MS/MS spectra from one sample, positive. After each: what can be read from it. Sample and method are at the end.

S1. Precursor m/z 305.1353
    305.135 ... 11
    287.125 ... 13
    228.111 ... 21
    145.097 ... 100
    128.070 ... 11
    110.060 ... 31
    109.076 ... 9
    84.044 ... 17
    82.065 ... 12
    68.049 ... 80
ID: Fragment formulas: 287.125 C12H19N2O6+, 145.097 C6H13N2O2+, 110.060 C6H8NO+, 84.044 C4H6NO+, 82.065 C5H8N+, 68.049 C4H6N+. C12H21N2O7+; most likely C12H20N2O7 as [M+H]+. No structure assigned. Eluted at 40 s.

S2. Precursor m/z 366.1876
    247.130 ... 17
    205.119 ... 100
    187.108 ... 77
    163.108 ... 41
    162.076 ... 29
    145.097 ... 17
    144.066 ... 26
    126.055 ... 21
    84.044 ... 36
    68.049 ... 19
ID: Fragment formulas: 205.119 C8H17N2O4+, 187.108 C8H15N2O3+. C14H28N3O8+; most likely C14H27N3O8 as [M+H]+. No structure assigned. Likely class: Organooxygen compounds. Eluted at 40 s.

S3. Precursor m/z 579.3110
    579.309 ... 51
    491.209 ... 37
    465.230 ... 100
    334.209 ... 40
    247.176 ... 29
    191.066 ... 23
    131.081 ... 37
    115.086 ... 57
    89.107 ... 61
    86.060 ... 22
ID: Fragments: 465.230 C17H33N6O9+, 89.107 C4H13N2+. C22H43N8O10+; most likely C22H42N8O10 as [M+H]+. No structure assigned. Likely class: Carboxylic acids and derivatives. Eluted at 42 s.

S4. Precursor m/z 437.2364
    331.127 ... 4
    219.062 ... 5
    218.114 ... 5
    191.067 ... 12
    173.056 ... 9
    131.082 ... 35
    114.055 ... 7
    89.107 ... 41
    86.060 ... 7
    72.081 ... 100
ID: Fragment formulas: 131.082 C5H11N2O2+, 89.107 C4H13N2+, 72.081 C4H10N+. C16H33N6O8+; most likely C16H32N6O8 as [M+H]+. No structure assigned. Eluted at 43 s.

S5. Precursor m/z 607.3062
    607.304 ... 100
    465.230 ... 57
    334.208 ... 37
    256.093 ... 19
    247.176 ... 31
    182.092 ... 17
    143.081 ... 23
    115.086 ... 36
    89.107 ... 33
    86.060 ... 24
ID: Assigned ions: 465.230 C17H33N6O9+, 334.208 C13H28N5O5+, 247.176 C10H23N4O3+, 115.086 C5H11N2O+, 89.107 C4H13N2+, 86.060 C4H8NO+. C23H43N8O11+; most likely C23H42N8O11 as [M+H]+. No structure assigned. Eluted at 49 s.
Ranked candidates for C23H42N8O11 [M+H]+: 13% NCCCCNC(=O)C(CCCN(O)C=O)NC(=O)C(CO)NC(=O)C(NC(=O)C(CCCN)NC=O)C(O)C(=O)O (in silico); 87% not listed

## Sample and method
Organism or sample type: Burkholderia
Mass spectrometer: Orbitrap ID-X
Sample: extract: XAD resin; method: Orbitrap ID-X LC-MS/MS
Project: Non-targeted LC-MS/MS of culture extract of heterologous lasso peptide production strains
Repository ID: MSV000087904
